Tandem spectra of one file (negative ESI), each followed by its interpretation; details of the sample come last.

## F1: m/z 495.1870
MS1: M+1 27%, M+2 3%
57.035 (27); 59.014 (118) C2H3O2-; 65.003 (42) C4HO-
71.014 (49) C3H3O2-; 78.959 (30); 81.035 (280) C5H5O-
83.014 (137) C4H3O2-; 89.025 (49) C3H5O3-; 95.050 (42) C6H7O-
107.014 (24); 123.045 (697) C7H7O2-; 124.049 (33)
125.024 (65) C6H5O3-; 137.024 (30); 149.025 (23)
151.003 (31); 163.040 (29); 167.035 (999) C8H7O4-
168.039 (32); 175.076 (22); 191.035 (189) C10H7O4-
209.046 (86) C10H9O5-; 214.265 (30)
Annotation?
Ion C24H31O11-, likely [M-H]- of C24H32O11; structure open. Class: Saccharolipids. Retention 7.7 min. Collision energy 60.
Candidates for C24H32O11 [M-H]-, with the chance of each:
- 16% CC(=O)c1c(O)cc(OC2OC(COC(=O)C3=CCC(C(C)(C)O)CC3)C(O)C(O)C2O)cc1O (in silico)
- 84% something else

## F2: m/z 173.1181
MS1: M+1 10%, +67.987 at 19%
59.014 (999) C2H3O2- (C7H14O lost); 93.035 (81) C6H5O- (C3H12O2 lost); 100.934 (26)
173.118 (138) C9H17O3- precursor
Annotation?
Ion formula probably C9H17O3-. Retention 7.8 min. Collision energy 60.

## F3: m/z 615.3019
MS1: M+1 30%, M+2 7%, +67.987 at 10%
54.947 (31); 59.014 (999) C2H3O2-; 68.996 (40)
73.030 (318) C3H5O2-; 78.959 (56); 83.014 (280) C4H3O2-
96.970 (49); 99.045 (42) C5H7O2-; 101.025 (187) C4H5O3-
121.102 (43) C9H13-; 139.113 (48) C9H15O-; 167.108 (98) C10H15O2-
183.103 (564) C10H15O3-; 186.127 (40); 207.140 (75) C13H19O2-
209.118 (55) C12H17O3-; 225.150 (132) C13H21O3-; 227.035 (132) C13H7O4-
227.129 (483) C12H19O4-; 251.129 (86) C14H19O4-; 255.030 (119)
269.140 (135) C14H21O5-; 284.032 (104) C15H8O6-•; 285.040 (109) C15H9O6-
287.150 (667) C14H23O6-; 288.152 (46)
Identity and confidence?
Ion formula probably C30H47O13-. Retention 7.8 min. Collision energy 60.

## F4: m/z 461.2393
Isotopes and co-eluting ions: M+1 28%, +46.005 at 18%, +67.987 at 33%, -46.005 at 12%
57.034 (134) C3H5O-; 57.990 (25); 59.014 (336) C2H3O2-
61.988 (34); 68.996 (46); 71.014 (310) C3H3O2-
71.051 (31) C4H7O-; 73.029 (98) C3H5O2-; 74.927 (31)
85.030 (104) C4H5O2-; 89.024 (101) C3H5O3-; 101.025 (151) C4H5O3-
113.024 (95) C5H5O3-; 116.032 (32); 119.035 (45) C4H7O4-
133.979 (32); 161.046 (94) C6H9O5-; 217.160 (103)
253.181 (999) C15H25O3-; 254.184 (58); 415.234 (539) C21H35O8- (CH2O2 lost)
416.237 (62)
Annotation?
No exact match. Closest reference: icariside B5, CC1=CC(=O)CC(C)(C)C1(O)CCC(C)OC1OC(CO)C(O)C(O)C1O ([M+HCOO]- 433.2079), shifted by +28.0313 (+C2H4). So [M+HCOO]- of C21H36O8. The formula is firmer than the structure. Retention 7.8 min. Collision energy 60.

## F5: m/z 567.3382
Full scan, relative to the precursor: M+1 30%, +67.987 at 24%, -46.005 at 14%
59.014 (999) C2H3O2-; 71.014 (646) C3H3O2-; 73.029 (187) C3H5O2-
85.030 (213) C4H5O2-; 89.024 (468) C3H5O3-; 101.025 (465) C4H5O3-
119.035 (454) C4H7O4-; 229.181 (285) C13H25O3-; 359.280 (395) C20H39O5-
442.217 (201); 521.334 (286) C26H49O10- (CH2O2 lost)
Best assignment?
Ion formula C27H51O12-; adduct and structure open. Retention 7.9 min. Collision energy 60.

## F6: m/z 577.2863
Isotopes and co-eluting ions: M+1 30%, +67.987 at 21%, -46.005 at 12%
59.014 (999) C2H3O2-; 71.014 (864) C3H3O2-; 73.030 (393) C3H5O2-
76.088 (130); 78.959 (158); 83.014 (204) C4H3O2-
85.030 (392) C4H5O2-; 89.024 (537) C3H5O3-; 97.029 (139) C5H5O2-
99.009 (196) C4H3O3-; 101.024 (522) C4H5O3-; 113.024 (216) C5H5O3-
115.026 (123); 119.035 (233) C4H7O4-; 119.050 (501)
123.053 (117); 149.046 (172) C5H9O5-; 161.046 (248) C6H9O5-
163.041 (175); 172.960 (147); 202.891 (144)
266.770 (161); 399.242 (362); 465.163 (160)
530.128 (157); 531.281 (600) C26H43O11- (CH2O2 lost); 532.363 (167)
What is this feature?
Level 3: related to the [M+HCOO]- ion of a known compound, CC12CCC(C(OC3OC(COC4OCC(O)(CO)C4O)C(O)C(O)C3O)C1)C(C)(C)O2, with +C5H8 (+68.0626 Da). Ion C27H45O13-, neutral C26H44O11. The scaffold is a hypothesis. Retention 7.9 min. Collision energy 60.

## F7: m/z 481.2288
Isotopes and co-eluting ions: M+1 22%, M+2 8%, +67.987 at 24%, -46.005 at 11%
59.014 (999) C2H3O2-; 68.067 (39); 71.014 (447) C3H3O2-
73.029 (157) C3H5O2-; 83.014 (53) C4H3O2-; 85.030 (88) C4H5O2-
86.044 (36); 89.025 (693) C3H5O3-; 99.009 (176) C4H3O3-
101.025 (260) C4H5O3-; 113.025 (116) C5H5O3-; 119.036 (58) C4H7O4-
125.024 (85) C6H5O3-; 131.035 (90) C5H7O4-; 149.045 (301) C5H9O5-
191.057 (100) C7H11O6-
Annotation?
Ion formula C21H37O12-; adduct and structure open. Retention 7.9 min. Collision energy 60.

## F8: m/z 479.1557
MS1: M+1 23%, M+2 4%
69.035 (185) C4H5O-; 73.103 (24); 79.019 (54) C5H3O-
81.034 (36); 83.014 (31); 95.014 (66) C5H3O2-
97.030 (89) C5H5O2-; 99.926 (95); 107.014 (41)
108.021 (34); 116.929 (88); 123.009 (409)
124.017 (452) C6H4O3-•; 125.024 (999) C6H5O3-; 149.157 (29)
149.996 (598); 151.002 (31); 152.981 (32)
165.090 (33); 168.007 (755) C7H4O5-•; 169.014 (170) C7H5O5-
177.974 (32); 212.952 (41) C3HO11-; 461.146 (72) C23H25O10- (H2O lost)
479.157 (522) C23H27O11- precursor
Annotation?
Ion C23H27O11-, likely [M-H]- of C23H28O11; structure open. Retention 8.0 min. Collision energy 60.

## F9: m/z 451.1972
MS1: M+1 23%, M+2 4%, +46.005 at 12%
59.014 (347) C2H3O2-; 71.014 (183) C3H3O2-; 73.029 (96) C3H5O2-
85.030 (71) C4H5O2-; 89.025 (47) C3H5O3-; 92.027 (203) C6H4O-•
93.035 (520) C6H5O-; 101.025 (91) C4H5O3-; 113.025 (46) C5H5O3-
132.995 (28); 136.017 (41); 137.025 (999) C7H5O3-
281.065 (58); 353.020 (36); 451.198 (626) C23H31O9- precursor
Best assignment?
Ion C23H31O9-, likely [M-H]- of C23H32O9; structure open. Retention 8.0 min. Collision energy 60.

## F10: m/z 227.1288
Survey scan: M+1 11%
68.996 (353); 78.959 (189); 102.989 (27)
112.986 (114); 130.984 (38); 136.932 (54)
164.927 (28); 165.129 (142) C11H17O- (CH2O3 lost); 183.139 (999) C11H19O2- (CO2 lost)
227.130 (59) C12H19O4- precursor
What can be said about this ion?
Ion formula C12H19O4-; adduct and structure open. May be an in-source fragment. Retention 8.0 min. Collision energy 60.

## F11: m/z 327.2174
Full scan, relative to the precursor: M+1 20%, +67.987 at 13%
57.034 (23); 59.014 (24); 61.988 (24)
69.035 (31); 71.014 (40); 83.050 (18)
85.030 (129) C4H5O2-; 95.050 (21); 96.976 (20)
97.066 (105) C6H9O-; 103.114 (23); 125.097 (24) C8H13O-
127.113 (38) C8H15O-; 155.109 (23); 171.103 (200) C9H15O3- (C9H16O2 lost)
183.139 (59) C11H19O2- (C7H12O3 lost); 191.057 (36); 209.119 (30) C12H17O3- (C6H14O2 lost)
211.134 (507) C12H19O3- (C6H12O2 lost); 221.119 (82); 229.145 (406) C12H21O4- (C6H10O lost)
239.129 (102) C13H19O4- (C5H12O lost); 291.197 (105) C18H27O3- (2 H2O lost); 319.031 (25)
327.218 (999) C18H31O5- precursor
Which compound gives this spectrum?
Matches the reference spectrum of FA 18:2;O3: C18H32O5, ion [M-H]-. Belongs to fatty acid. Retention 8.0 min. Collision energy 60.

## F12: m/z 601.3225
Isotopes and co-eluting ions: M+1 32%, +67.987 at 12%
59.014 (999) C2H3O2-; 60.025 (20); 71.014 (121) C3H3O2-
73.029 (50) C3H5O2-; 78.959 (89); 89.024 (78) C3H5O3-
95.879 (24); 101.025 (62) C4H5O3-; 209.118 (53) C12H17O3-
225.150 (42) C13H21O3-; 227.071 (184) C14H11O3-; 227.129 (303) C12H19O4-
583.317 (52)
Best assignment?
Ion formula C30H49O12-; adduct and structure open. Retention 8.0 min. Collision energy 60.

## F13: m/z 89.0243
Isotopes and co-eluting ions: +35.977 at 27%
59.014 (999) C2H3O2- (CH2O lost); 65.092 (70); 71.014 (168) C3H3O2- (H2O lost)
87.062 (70); 89.025 (615) C3H5O3- precursor
Identity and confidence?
Ion C3H5O3-, likely [M-H]- of C3H6O3; structure open. Retention 8.2 min. Collision energy 60.
Candidates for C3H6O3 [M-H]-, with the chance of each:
- 34% Dihydroxyacetone, O=C(CO)CO
- 9% 2-methyloxirane-2,3-diol, CC1(O)OC1O
- 8% 3-hydroxypropionic acid, O=C(O)CCO
- 49% something else

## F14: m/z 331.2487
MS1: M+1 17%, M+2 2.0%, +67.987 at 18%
58.006 (14); 78.959 (9); 101.879 (7)
125.097 (22) C8H13O-; 127.113 (83) C8H15O-; 141.141 (7)
143.108 (9) C8H15O2- (C10H20O3 lost); 152.973 (7); 155.108 (31) C9H15O2- (C9H20O3 lost)
157.124 (33) C9H17O2- (C9H18O3 lost); 171.103 (22) C9H15O3- (C9H20O2 lost); 246.822 (7)
248.024 (8); 310.776 (8); 313.239 (51) C18H33O4- (H2O lost)
329.234 (24); 331.249 (999) C18H35O5- precursor
Annotation?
Ion formula C18H35O5-; adduct and structure open. Class: Fatty Acyls. Retention 8.3 min. Collision energy 60.

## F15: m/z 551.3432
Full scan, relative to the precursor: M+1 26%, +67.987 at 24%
59.014 (699) C2H3O2-; 71.014 (884) C3H3O2-; 73.029 (394) C3H5O2-
83.015 (199) C4H3O2-; 85.030 (470) C4H5O2-; 101.025 (770) C4H5O3-
108.058 (214) C7H8O-•; 113.025 (639) C5H5O3-; 119.043 (207)
161.046 (558) C6H9O5-; 198.948 (231); 325.241 (293)
366.880 (299); 454.162 (290); 489.527 (296)
505.340 (999) C26H49O9- (CH2O2 lost)
Annotation?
Ion formula C27H51O11-; adduct and structure open. Retention 8.3 min. Collision energy 60.

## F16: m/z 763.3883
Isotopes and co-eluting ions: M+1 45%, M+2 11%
68.996 (999) CH2NaO2-; 112.986 (796) C2H2NaO4-
Annotation?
Ion formula C38H60NaO14-; adduct and structure open. This ion alone may not settle the call. Retention 8.4 min. Collision energy 60.

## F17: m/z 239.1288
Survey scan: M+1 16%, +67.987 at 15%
74.991 (115); 78.959 (113); 91.022 (43)
93.002 (30); 95.050 (89) C6H7O- (C7H12O3 lost); 101.061 (78) C5H9O2- (C8H10O2 lost)
102.957 (58); 109.066 (116) C7H9O- (C6H10O3 lost); 111.082 (53) C7H11O- (C6H8O3 lost)
138.069 (101) C8H10O2-•; 139.040 (458) C7H7O3- (C6H12O lost); 149.010 (52)
154.064 (269) C8H10O3-•; 167.144 (95) C11H19O- (C2O3 lost); 179.108 (87) C11H15O2- (C2H4O2 lost)
182.058 (38); 195.139 (999) C12H19O2- (CO2 lost); 223.028 (217)
What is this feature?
Ion C13H19O4-, likely [M-H]- of C13H20O4; structure open. Retention 8.5 min. Collision energy 60.

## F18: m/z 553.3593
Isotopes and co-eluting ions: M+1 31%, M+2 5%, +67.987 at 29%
54.082 (107); 59.014 (397) C2H3O2-; 71.014 (710) C3H3O2-
73.029 (264) C3H5O2-; 85.030 (231) C4H5O2-; 100.950 (115)
101.024 (636) C4H5O3-; 113.024 (278) C5H5O3-; 121.842 (142)
146.932 (162); 161.047 (343) C6H9O5-; 171.823 (143)
345.301 (357) C20H41O4-; 507.354 (999) C26H51O9- (CH2O2 lost)
Which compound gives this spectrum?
Ion formula C27H53O11-; adduct and structure open. Retention 8.5 min. Collision energy 60.

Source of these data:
Acquired on: Thermo Q Exactive Orbitrap
Study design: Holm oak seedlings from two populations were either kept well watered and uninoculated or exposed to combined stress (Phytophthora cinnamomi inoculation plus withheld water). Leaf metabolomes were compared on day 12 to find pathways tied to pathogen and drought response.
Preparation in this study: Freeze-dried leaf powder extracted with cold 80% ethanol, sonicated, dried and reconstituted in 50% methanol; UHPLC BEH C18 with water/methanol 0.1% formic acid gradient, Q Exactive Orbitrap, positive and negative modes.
This injection: method: negative mode; run type: pooled QC; chromatography: Reversed phase; ACQUITY UPLC BEH C18 (100 x 2.1mm,1.7um); material: Plant
Project: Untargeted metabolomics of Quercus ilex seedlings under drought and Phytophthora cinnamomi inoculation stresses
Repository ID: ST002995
